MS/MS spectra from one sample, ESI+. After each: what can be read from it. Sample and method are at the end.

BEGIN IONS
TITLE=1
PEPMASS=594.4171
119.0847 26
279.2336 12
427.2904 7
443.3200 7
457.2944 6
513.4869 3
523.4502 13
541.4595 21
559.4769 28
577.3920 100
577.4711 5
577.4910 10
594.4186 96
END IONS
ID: No annotation. Retention time: 261 s.

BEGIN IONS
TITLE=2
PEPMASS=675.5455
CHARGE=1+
86.0968 3
124.9993 7 C2H6O4P+
184.0724 87 C5H15NO4P+
657.5348 10 C37H74N2O5P+ (H2O lost)
673.3900 4
675.5446 100 C37H76N2O6P+ precursor
END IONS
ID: sphingomyelin; SM 32:1;O2; C37H75N2O6P; [M+H]+. Sum composition; the individual chains are not resolved. Retention time: 301 s.

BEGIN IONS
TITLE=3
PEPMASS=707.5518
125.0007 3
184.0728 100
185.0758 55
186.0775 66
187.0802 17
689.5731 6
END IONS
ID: Unknown. Retention time: 343 s.

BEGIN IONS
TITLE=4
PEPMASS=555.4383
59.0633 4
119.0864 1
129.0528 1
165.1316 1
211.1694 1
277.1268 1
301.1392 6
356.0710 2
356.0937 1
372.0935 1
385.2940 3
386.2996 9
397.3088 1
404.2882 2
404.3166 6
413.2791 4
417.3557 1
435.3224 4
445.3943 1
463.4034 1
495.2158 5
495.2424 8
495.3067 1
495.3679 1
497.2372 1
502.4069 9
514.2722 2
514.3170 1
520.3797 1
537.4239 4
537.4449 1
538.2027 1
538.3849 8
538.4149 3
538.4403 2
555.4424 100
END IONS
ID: Not annotated. Retention time: 222 s.

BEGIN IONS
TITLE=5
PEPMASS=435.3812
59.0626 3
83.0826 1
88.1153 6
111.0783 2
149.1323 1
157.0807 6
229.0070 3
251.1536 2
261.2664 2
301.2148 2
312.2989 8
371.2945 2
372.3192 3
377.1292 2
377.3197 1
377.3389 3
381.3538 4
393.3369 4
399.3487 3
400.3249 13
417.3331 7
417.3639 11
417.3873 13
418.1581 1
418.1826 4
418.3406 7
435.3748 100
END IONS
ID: No confident match or formula. Retention time: 235 s.

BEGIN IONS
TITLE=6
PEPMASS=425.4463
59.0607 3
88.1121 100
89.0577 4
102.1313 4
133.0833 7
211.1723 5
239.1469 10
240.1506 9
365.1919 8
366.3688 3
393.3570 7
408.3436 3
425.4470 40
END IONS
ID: Unknown. Retention time: 271 s.

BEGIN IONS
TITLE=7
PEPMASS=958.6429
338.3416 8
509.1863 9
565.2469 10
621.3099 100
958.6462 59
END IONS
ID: No annotation. Retention time: 282 s.

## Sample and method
Method: QTOF positive mode
Run type: pooled QC
Project: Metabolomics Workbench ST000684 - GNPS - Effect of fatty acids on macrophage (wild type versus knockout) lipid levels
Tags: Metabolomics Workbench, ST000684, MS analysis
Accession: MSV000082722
